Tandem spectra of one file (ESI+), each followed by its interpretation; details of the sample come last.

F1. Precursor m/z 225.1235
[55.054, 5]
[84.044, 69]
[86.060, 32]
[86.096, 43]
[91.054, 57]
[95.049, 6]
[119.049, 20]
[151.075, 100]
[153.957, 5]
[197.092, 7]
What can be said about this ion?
The ion is C11H17N2O3+. Eluted at 3.1 min.
Annotated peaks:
  197.092 C9H13N2O3+
  151.075 C9H11O2+
  119.049 C8H7O+
  95.049 C6H7O+
  91.054 C7H7+
  86.096 C5H12N+
  86.060 C4H8NO+
  84.044 C4H6NO+
  55.054 C4H7+
Candidates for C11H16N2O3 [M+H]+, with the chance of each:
  COc1cc(CCNC(=O)CN)ccc1O (in silico): 0.19
  something else: 0.81

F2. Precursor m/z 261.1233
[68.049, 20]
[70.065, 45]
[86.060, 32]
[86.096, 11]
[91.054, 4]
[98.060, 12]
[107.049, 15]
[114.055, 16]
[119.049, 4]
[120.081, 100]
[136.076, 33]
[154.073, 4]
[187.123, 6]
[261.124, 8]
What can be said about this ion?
Ion C14H17N2O3+, likely [M+H]+ of C14H16N2O3; structure open. Class: Carboxylic acids and derivatives. Eluted at 3.1 min.
Annotated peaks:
  261.124 C14H17N2O3+ (precursor)
  187.123 C12H15N2+
  136.076 C8H10NO+
  120.081 C8H10N+
  114.055 C5H8NO2+
  107.049 C7H7O+
  98.060 C5H8NO+
  86.096 C5H12N+
  86.060 C4H8NO+
  70.065 C4H8N+
  68.049 C4H6N+
Candidates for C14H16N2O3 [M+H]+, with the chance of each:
  cyclo(Phe-4-Hyp), O=C1C(Cc2ccccc2)N=C(O)C2CC(O)CN12: 0.30
  cyclo(tyrosyl-prolyl), O=C1NC(Cc2ccc(O)cc2)C(=O)N2CCCC12: 0.27
  cyclo(-L-Phe-D-6-Hyp), O=C1C(Cc2ccccc2)N=C(O)C2(O)CCCN12: 0.09
  O=C1NC(Cc2ccccc2)C(=O)N2CCC(O)C12: 0.03
  something else: 0.31

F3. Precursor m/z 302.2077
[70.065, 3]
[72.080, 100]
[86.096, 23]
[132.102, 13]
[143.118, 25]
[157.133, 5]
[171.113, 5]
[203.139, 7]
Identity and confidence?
Ion C14H28N3O4+, likely [M+H]+ of C14H27N3O4; structure open. Eluted at 3.2 min.
Annotated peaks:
  203.139 C9H19N2O3+
  171.113 C8H15N2O2+
  157.133 C8H17N2O+
  143.118 C7H15N2O+
  132.102 C6H14NO2+
  86.096 C5H12N+
  72.080 C4H10N+
Candidates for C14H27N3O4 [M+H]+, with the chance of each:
  Ala-Val-Ile, CCC(C)C(NC(=O)C(NC(=O)C(C)N)C(C)C)C(=O)O: 0.17
  Ala-Val-Leu, CC(C)CC(NC(=O)C(NC(=O)C(C)N)C(C)C)C(=O)O: 0.12
  something else: 0.71

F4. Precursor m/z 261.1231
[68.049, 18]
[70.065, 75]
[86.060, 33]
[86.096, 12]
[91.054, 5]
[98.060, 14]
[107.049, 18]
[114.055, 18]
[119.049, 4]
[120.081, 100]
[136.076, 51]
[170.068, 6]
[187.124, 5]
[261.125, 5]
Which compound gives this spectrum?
Ion C14H17N2O3+, likely [M+H]+ of C14H16N2O3; structure open. Eluted at 3.2 min.
Annotated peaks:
  261.125 C14H17N2O3+ (precursor)
  187.124 C12H15N2+
  136.076 C8H10NO+
  120.081 C8H10N+
  119.049 C8H7O+
  114.055 C5H8NO2+
  107.049 C7H7O+
  98.060 C5H8NO+
  91.054 C7H7+
  86.096 C5H12N+
  86.060 C4H8NO+
  70.065 C4H8N+
  68.049 C4H6N+
Candidates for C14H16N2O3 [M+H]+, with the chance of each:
  cyclo(Phe-4-Hyp), O=C1C(Cc2ccccc2)N=C(O)C2CC(O)CN12: 0.30
  cyclo(tyrosyl-prolyl), O=C1NC(Cc2ccc(O)cc2)C(=O)N2CCCC12: 0.27
  cyclo(-L-Phe-D-6-Hyp), O=C1C(Cc2ccccc2)N=C(O)C2(O)CCCN12: 0.09
  O=C1NC(Cc2ccccc2)C(=O)N2CCC(O)C12: 0.03
  something else: 0.31

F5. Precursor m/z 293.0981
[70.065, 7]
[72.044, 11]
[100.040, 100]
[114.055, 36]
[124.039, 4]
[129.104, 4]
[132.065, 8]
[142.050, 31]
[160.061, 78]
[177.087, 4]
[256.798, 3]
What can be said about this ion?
Neutral formula C10H16N2O8 ([M+H]+); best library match EDDS, SMILES O=C(O)CC(NCCNC(CC(=O)O)C(=O)O)C(=O)O. Eluted at 3.2 min.
Annotated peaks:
  177.087 C6H13N2O4+ (piece *NCCNC(CC(=O)O)C(=O)O)
  142.050 C6H8NO3+
  132.065 C5H10NO3+
  124.039 C6H6NO2+
  114.055 C5H8NO2+
  100.040 C4H6NO2+
  72.044 C3H6NO+
  70.065 C4H8N+

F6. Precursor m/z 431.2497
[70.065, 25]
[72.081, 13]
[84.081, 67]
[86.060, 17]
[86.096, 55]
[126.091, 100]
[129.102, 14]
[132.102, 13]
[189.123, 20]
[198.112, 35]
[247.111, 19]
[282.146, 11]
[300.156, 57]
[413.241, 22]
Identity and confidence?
Ion C19H35N4O7+, likely [M+H]+ of C19H34N4O7; structure open. Eluted at 3.2 min.
Annotated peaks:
  282.146 C15H22O5+•
  198.112 C10H16NO3+
  189.123 C8H17N2O3+
  132.102 C6H14NO2+
  129.102 C6H13N2O+
  126.091 C7H12NO+
  86.096 C5H12N+
  86.060 C4H8NO+
  84.081 C5H10N+
  72.081 C4H10N+
  70.065 C4H8N+

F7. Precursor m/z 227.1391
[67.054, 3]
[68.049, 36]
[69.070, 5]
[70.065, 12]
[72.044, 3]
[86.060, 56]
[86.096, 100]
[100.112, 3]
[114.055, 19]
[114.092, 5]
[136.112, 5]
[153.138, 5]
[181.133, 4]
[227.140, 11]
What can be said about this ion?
Formula C11H18N2O3, ion [M+H]+. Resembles cyclo(L-Leu-L-4-Hyp) (CC(C)CC1NC(=O)C2CC(O)CN2C1=O) but not peak for peak; possibly an isomer. Eluted at 3.2 min.
Annotated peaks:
  227.140 C11H19N2O3+ (precursor)
  181.133 C10H17N2O+
  153.138 C9H17N2+
  136.112 C9H14N+
  114.092 C6H12NO+
  114.055 C5H8NO2+
  86.096 C5H12N+
  86.060 C4H8NO+
  68.049 C4H6N+

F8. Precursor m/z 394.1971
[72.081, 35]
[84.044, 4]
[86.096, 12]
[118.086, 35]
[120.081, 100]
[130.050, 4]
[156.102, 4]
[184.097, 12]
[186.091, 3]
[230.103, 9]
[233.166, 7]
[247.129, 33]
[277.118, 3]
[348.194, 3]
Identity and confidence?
Ion C19H28N3O6+, likely [M+H]+ of C19H27N3O6; structure open. Eluted at 3.3 min.
Annotated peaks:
  247.129 C10H19N2O5+
  230.103 C10H16NO5+
  184.097 C9H14NO3+
  156.102 C8H14NO2+
  130.050 C5H8NO3+
  120.081 C8H10N+
  118.086 C5H12NO2+
  86.096 C5H12N+
  72.081 C4H10N+
Candidates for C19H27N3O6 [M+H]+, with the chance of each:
  CC(C)C(NC(=O)CCC(NC(=O)C(N)Cc1ccccc1)C(=O)O)C(=O)O (in silico): 0.20
  Phe-Glu-Val, CC(C)C(NC(=O)C(CCC(=O)O)NC(=O)C(N)Cc1ccccc1)C(=O)O: 0.06
  something else: 0.74

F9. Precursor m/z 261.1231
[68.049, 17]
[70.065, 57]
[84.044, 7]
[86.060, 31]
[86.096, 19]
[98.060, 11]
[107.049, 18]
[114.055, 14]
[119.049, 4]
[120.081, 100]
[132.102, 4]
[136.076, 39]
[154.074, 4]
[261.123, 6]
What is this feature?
Ion C14H17N2O3+, likely [M+H]+ of C14H16N2O3; structure open. Eluted at 3.3 min.
Annotated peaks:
  261.123 C14H17N2O3+ (precursor)
  136.076 C8H10NO+
  120.081 C8H10N+
  119.049 C8H7O+
  114.055 C5H8NO2+
  107.049 C7H7O+
  98.060 C5H8NO+
  86.096 C5H12N+
  86.060 C4H8NO+
  84.044 C4H6NO+
  70.065 C4H8N+
  68.049 C4H6N+
Candidates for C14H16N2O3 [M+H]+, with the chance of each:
  cyclo(Phe-4-Hyp), O=C1C(Cc2ccccc2)N=C(O)C2CC(O)CN12: 0.30
  cyclo(tyrosyl-prolyl), O=C1NC(Cc2ccc(O)cc2)C(=O)N2CCCC12: 0.27
  cyclo(-L-Phe-D-6-Hyp), O=C1C(Cc2ccccc2)N=C(O)C2(O)CCCN12: 0.09
  O=C1NC(Cc2ccccc2)C(=O)N2CCC(O)C12: 0.03
  something else: 0.31

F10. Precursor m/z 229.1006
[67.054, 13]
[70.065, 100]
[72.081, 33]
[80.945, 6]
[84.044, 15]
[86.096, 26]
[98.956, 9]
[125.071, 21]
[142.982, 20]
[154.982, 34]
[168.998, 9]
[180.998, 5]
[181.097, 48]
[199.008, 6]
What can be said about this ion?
Ion C10H17N2O2S+, likely [M+H]+ of C10H16N2O2S; structure open. Eluted at 3.3 min.
Annotated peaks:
  181.097 C9H13N2O2+
  125.071 C6H9N2O+
  86.096 C5H12N+
  84.044 C4H6NO+
  72.081 C4H10N+
  70.065 C4H8N+
  67.054 C5H7+
Candidates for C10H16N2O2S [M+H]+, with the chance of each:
  cyclo(methionylpropyl), CSCCC1NC(=O)C2CCCN2C1=O: 0.31
  something else: 0.69

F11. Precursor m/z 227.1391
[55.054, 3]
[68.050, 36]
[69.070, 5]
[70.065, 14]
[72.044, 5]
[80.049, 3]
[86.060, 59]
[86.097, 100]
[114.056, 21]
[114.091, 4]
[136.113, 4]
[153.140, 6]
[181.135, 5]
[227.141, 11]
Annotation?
[M+H]+ of C11H18N2O3. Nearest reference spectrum cyclo(L-Leu-L-4-Hyp), CC(C)CC1NC(=O)C2CC(O)CN2C1=O; the fit is partial, so an isomer is as likely. Eluted at 3.3 min.
Annotated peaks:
  227.141 C11H19N2O3+ (precursor)
  136.113 C9H14N+
  114.091 C6H12NO+
  114.056 C5H8NO2+
  86.097 C5H12N+
  86.060 C4H8NO+
  80.049 C5H6N+
  72.044 C3H6NO+
  70.065 C4H8N+
  69.070 C5H9+
  68.050 C4H6N+

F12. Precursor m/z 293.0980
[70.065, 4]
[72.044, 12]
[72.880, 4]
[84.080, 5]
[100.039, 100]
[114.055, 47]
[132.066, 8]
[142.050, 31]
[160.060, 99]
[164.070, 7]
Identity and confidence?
Putatively EDDS (C10H16N2O8, [M+H]+): O=C(O)CC(NCCNC(CC(=O)O)C(=O)O)C(=O)O. Eluted at 3.3 min.
Annotated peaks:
  160.060 C6H10NO4+ (piece *CCNC(CC(=O)O)C(=O)O)
  142.050 C6H8NO3+
  132.066 C5H10NO3+
  114.055 C5H8NO2+
  100.039 C4H6NO2+
  72.044 C3H6NO+
  70.065 C4H8N+

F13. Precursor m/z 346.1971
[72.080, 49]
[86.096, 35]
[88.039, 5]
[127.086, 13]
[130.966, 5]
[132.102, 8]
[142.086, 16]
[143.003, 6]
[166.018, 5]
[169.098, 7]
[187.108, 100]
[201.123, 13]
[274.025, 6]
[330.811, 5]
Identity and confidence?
Ion C15H28N3O6+, likely [M+H]+ of C15H27N3O6; structure open. Class: Polypeptides. Eluted at 3.3 min.
Annotated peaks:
  201.123 C9H17N2O3+
  187.108 C8H15N2O3+
  169.098 C8H13N2O2+
  142.086 C7H12NO2+
  132.102 C6H14NO2+
  127.086 C6H11N2O+
  88.039 C3H6NO2+
  86.096 C5H12N+
  72.080 C4H10N+
Candidates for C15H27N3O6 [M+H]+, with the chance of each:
  Asp-Val-Leu, CC(C)CC(NC(=O)C(NC(=O)C(N)CC(=O)O)C(C)C)C(=O)O: 0.17
  Asp-Val-Ile, CCC(C)C(NC(=O)C(NC(=O)C(N)CC(=O)O)C(C)C)C(=O)O: 0.08
  something else: 0.75

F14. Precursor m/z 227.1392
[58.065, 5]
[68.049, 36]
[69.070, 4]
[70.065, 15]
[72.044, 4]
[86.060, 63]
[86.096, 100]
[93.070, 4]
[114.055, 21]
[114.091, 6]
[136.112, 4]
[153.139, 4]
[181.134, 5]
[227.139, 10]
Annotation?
Formula C11H18N2O3, ion [M+H]+. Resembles cyclo(L-Leu-L-4-Hyp) (CC(C)CC1NC(=O)C2CC(O)CN2C1=O) but not peak for peak; possibly an isomer. Eluted at 3.4 min.
Annotated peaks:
  227.139 C11H19N2O3+ (precursor)
  181.134 C10H17N2O+
  153.139 C9H17N2+
  136.112 C9H14N+
  114.091 C6H12NO+
  114.055 C5H8NO2+
  93.070 C7H9+
  86.096 C5H12N+
  86.060 C4H8NO+
  72.044 C3H6NO+
  70.065 C4H8N+
  69.070 C5H9+
  68.049 C4H6N+
  58.065 C3H8N+

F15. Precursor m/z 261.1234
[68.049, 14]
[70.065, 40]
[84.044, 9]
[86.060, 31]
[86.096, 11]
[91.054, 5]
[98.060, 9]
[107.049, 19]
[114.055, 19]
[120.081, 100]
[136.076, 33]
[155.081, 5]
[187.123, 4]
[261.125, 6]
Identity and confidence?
The ion is C14H17N2O3+. Eluted at 3.4 min.
Annotated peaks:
  261.125 C14H17N2O3+ (precursor)
  187.123 C12H15N2+
  155.081 C7H11N2O2+
  136.076 C8H10NO+
  120.081 C8H10N+
  114.055 C5H8NO2+
  107.049 C7H7O+
  98.060 C5H8NO+
  91.054 C7H7+
  86.096 C5H12N+
  86.060 C4H8NO+
  84.044 C4H6NO+
  70.065 C4H8N+
  68.049 C4H6N+

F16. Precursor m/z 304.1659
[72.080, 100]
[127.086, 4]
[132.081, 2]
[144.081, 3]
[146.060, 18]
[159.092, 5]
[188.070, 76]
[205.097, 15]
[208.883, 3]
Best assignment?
Formula C16H21N3O3, ion [M+H]+. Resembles Val-trp (CC(C)C(N)C(=O)NC(Cc1c[nH]c2ccccc12)C(=O)O) but not peak for peak; possibly an isomer. Eluted at 3.4 min.
Annotated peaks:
  205.097 C11H13N2O2+
  188.070 C11H10NO2+
  159.092 C10H11N2+
  146.060 C9H8NO+
  144.081 C10H10N+
  132.081 C9H10N+
  127.086 C6H11N2O+
  72.080 C4H10N+

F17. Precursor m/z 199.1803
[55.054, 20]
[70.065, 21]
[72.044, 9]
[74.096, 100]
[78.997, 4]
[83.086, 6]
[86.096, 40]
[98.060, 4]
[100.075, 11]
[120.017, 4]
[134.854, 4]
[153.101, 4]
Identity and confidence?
The ion is C11H23N2O+. May be an in-source fragment. Eluted at 3.5 min.
Annotated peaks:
  100.075 C5H10NO+
  98.060 C5H8NO+
  86.096 C5H12N+
  83.086 C6H11+
  74.096 C4H12N+
  72.044 C3H6NO+
  70.065 C4H8N+
  55.054 C4H7+

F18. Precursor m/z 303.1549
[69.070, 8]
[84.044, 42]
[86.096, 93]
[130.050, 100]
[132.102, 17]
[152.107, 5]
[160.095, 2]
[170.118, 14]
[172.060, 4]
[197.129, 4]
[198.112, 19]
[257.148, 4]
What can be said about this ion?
Ion C13H23N2O6+, likely [M+H]+ of C13H22N2O6; structure open. Eluted at 3.5 min.
Annotated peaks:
  198.112 C10H16NO3+
  170.118 C9H16NO2+
  152.107 C9H14NO+
  132.102 C6H14NO2+
  130.050 C5H8NO3+
  86.096 C5H12N+
  84.044 C4H6NO+
  69.070 C5H9+
Candidates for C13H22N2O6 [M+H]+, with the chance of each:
  CC(=O)NC(CCC(=O)NC(CC(C)C)C(=O)O)C(=O)O (in silico): 0.19
  something else: 0.81

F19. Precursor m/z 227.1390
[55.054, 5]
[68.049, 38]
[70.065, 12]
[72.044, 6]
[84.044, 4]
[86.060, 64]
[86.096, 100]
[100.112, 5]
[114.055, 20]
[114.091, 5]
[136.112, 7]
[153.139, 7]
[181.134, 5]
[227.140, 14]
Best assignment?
C11H18N2O3, [M+H]+: cyclo(L-Leu-L-4-Hyp) or an isomer (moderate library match). CC(C)CC1NC(=O)C2CC(O)CN2C1=O. Eluted at 3.5 min.
Annotated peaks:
  227.140 C11H19N2O3+ (precursor)
  153.139 C9H17N2+
  136.112 C9H14N+
  114.091 C6H12NO+
  114.055 C5H8NO2+
  86.096 C5H12N+
  86.060 C4H8NO+
  72.044 C3H6NO+
  70.065 C4H8N+
  68.049 C4H6N+

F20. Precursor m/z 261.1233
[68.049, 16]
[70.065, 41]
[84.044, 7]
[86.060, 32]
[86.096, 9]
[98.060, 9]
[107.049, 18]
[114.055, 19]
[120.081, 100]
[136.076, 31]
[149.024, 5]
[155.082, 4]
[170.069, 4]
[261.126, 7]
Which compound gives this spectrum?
The ion is C14H17N2O3+. Eluted at 3.6 min.
Annotated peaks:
  261.126 C14H17N2O3+ (precursor)
  149.024 C8H5O3+
  136.076 C8H10NO+
  120.081 C8H10N+
  114.055 C5H8NO2+
  107.049 C7H7O+
  98.060 C5H8NO+
  86.096 C5H12N+
  86.060 C4H8NO+
  84.044 C4H6NO+
  70.065 C4H8N+
  68.049 C4H6N+

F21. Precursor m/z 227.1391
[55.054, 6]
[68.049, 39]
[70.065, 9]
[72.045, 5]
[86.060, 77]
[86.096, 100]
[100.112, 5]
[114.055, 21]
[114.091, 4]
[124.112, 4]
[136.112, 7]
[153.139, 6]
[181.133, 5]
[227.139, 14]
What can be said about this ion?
Formula C11H18N2O3, ion [M+H]+. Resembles cyclo(L-Leu-L-4-Hyp) (CC(C)CC1NC(=O)C2CC(O)CN2C1=O) but not peak for peak; possibly an isomer. Eluted at 3.6 min.
Annotated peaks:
  227.139 C11H19N2O3+ (precursor)
  181.133 C10H17N2O+
  153.139 C9H17N2+
  136.112 C9H14N+
  124.112 C8H14N+
  114.091 C6H12NO+
  114.055 C5H8NO2+
  86.096 C5H12N+
  86.060 C4H8NO+
  72.045 C3H6NO+
  70.065 C4H8N+
  68.049 C4H6N+

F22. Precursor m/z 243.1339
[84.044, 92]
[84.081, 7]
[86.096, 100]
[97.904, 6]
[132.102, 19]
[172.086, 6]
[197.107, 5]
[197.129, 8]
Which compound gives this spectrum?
The ion is C11H19N2O4+. Eluted at 3.6 min.
Annotated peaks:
  197.129 C10H17N2O2+
  132.102 C6H14NO2+
  86.096 C5H12N+
  84.081 C5H10N+
  84.044 C4H6NO+

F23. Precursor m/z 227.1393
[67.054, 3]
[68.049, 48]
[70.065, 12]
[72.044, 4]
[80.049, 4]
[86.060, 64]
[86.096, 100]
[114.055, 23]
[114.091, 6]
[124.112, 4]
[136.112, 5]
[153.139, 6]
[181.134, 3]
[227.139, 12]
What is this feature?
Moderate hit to cyclo(L-Leu-L-4-Hyp), C1(=O)C(CC(C)C)NC(=O)C2CC(O)CN12; C11H18N2O3 as [M+H]+. The formula is firmer than the structure. Eluted at 3.6 min.
Annotated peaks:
  227.139 C11H19N2O3+ (precursor)
  181.134 C10H17N2O+
  153.139 C9H17N2+
  136.112 C9H14N+
  124.112 C8H14N+
  114.091 C6H12NO+
  114.055 C5H8NO2+
  86.096 C5H12N+
  86.060 C4H8NO+
  80.049 C5H6N+
  72.044 C3H6NO+
  70.065 C4H8N+
  68.049 C4H6N+
  67.054 C5H7+

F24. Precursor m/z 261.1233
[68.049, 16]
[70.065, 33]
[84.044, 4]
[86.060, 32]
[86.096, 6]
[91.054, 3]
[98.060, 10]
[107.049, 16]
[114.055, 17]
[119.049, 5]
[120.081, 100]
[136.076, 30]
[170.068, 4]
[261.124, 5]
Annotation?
The ion is C14H17N2O3+. Eluted at 3.7 min.
Annotated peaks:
  261.124 C14H17N2O3+ (precursor)
  136.076 C8H10NO+
  120.081 C8H10N+
  119.049 C8H7O+
  114.055 C5H8NO2+
  107.049 C7H7O+
  98.060 C5H8NO+
  86.096 C5H12N+
  86.060 C4H8NO+
  70.065 C4H8N+
  68.049 C4H6N+

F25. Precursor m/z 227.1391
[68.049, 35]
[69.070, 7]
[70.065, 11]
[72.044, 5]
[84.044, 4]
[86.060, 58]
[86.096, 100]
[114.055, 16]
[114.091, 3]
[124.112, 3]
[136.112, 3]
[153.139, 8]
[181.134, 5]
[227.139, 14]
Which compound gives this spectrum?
[M+H]+ of C11H18N2O3. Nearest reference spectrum cyclo(L-Leu-L-4-Hyp), CC(C)CC1NC(=O)C2CC(O)CN2C1=O; the fit is partial, so an isomer is as likely. Eluted at 3.8 min.
Annotated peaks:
  227.139 C11H19N2O3+ (precursor)
  181.134 C10H17N2O+
  153.139 C9H17N2+
  136.112 C9H14N+
  114.091 C6H12NO+
  114.055 C5H8NO2+
  86.096 C5H12N+
  86.060 C4H8NO+
  68.049 C4H6N+

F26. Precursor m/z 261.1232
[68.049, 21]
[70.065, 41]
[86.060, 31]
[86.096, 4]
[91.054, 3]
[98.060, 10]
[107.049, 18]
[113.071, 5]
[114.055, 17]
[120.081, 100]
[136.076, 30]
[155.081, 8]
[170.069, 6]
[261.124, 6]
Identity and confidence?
The ion is C14H17N2O3+. Eluted at 3.8 min.
Annotated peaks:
  261.124 C14H17N2O3+ (precursor)
  155.081 C7H11N2O2+
  136.076 C8H10NO+
  120.081 C8H10N+
  114.055 C5H8NO2+
  113.071 C5H9N2O+
  107.049 C7H7O+
  98.060 C5H8NO+
  86.060 C4H8NO+
  70.065 C4H8N+
  68.049 C4H6N+

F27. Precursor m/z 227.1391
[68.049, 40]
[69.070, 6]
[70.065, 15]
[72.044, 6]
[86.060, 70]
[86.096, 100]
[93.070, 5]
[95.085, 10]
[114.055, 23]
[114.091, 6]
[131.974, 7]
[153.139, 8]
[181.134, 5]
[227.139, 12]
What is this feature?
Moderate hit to cyclo(L-Leu-L-4-Hyp), CC(C)CC1NC(=O)C2CC(O)CN2C1=O; C11H18N2O3 as [M+H]+. The formula is firmer than the structure. Eluted at 3.9 min.
Annotated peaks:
  227.139 C11H19N2O3+ (precursor)
  181.134 C10H17N2O+
  153.139 C9H17N2+
  114.091 C6H12NO+
  114.055 C5H8NO2+
  93.070 C7H9+
  86.096 C5H12N+
  86.060 C4H8NO+
  72.044 C3H6NO+
  70.065 C4H8N+
  69.070 C5H9+
  68.049 C4H6N+

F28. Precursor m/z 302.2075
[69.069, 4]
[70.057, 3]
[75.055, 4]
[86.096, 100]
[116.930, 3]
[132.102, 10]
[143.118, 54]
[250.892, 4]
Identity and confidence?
Ion C14H28N3O4+, likely [M+H]+ of C14H27N3O4; structure open. Eluted at 3.9 min.
Annotated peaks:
  143.118 C7H15N2O+
  132.102 C6H14NO2+
  86.096 C5H12N+
Candidates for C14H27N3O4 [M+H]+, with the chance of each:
  Gly-Ile-Ile, CCC(C)C(NC(=O)C(NC(=O)CN)C(C)CC)C(=O)O: 0.17
  Gly-Leu-Ile, CCC(C)C(NC(=O)C(CC(C)C)NC(=O)CN)C(=O)O: 0.05
  Gly-Ile-Leu, CCC(C)C(NC(=O)CN)C(=O)NC(CC(C)C)C(=O)O: 0.04
  something else: 0.74

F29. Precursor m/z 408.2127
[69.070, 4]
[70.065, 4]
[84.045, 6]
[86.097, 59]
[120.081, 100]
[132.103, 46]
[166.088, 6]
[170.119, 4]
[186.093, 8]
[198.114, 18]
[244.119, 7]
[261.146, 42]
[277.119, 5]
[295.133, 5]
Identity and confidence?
Ion C20H30N3O6+, likely [M+H]+ of C20H29N3O6; structure open. Class: Carboxylic acids and derivatives. Eluted at 3.9 min.
Annotated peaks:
  295.133 C19H19O3+
  277.119 C14H17N2O4+
  261.146 C14H19N3O2+•
  198.114 C13H14N2+•
  132.103 C6H14NO2+
  120.081 C8H10N+
  86.097 C5H12N+
  84.045 C4H6NO+
  70.065 C4H8N+
  69.070 C5H9+
Candidates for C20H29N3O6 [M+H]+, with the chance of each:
  CC(C)CC(NC(=O)CCC(NC(=O)C(N)Cc1ccccc1)C(=O)O)C(=O)O (in silico): 0.16
  something else: 0.84

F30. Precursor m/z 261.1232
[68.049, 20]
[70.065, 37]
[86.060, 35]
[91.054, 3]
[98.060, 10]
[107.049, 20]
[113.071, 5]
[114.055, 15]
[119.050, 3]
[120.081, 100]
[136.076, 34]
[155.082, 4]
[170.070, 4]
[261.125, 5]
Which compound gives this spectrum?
The ion is C14H17N2O3+. Eluted at 4.0 min.
Annotated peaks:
  261.125 C14H17N2O3+ (precursor)
  136.076 C8H10NO+
  120.081 C8H10N+
  114.055 C5H8NO2+
  113.071 C5H9N2O+
  107.049 C7H7O+
  98.060 C5H8NO+
  86.060 C4H8NO+
  70.065 C4H8N+
  68.049 C4H6N+

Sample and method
Organism: Amycolatopsis japonicum
Mass spectrometer: Orbitrap ID-X
Preparation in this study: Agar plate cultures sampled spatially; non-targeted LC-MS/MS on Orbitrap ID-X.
Sample: setting: agar plate
Dataset: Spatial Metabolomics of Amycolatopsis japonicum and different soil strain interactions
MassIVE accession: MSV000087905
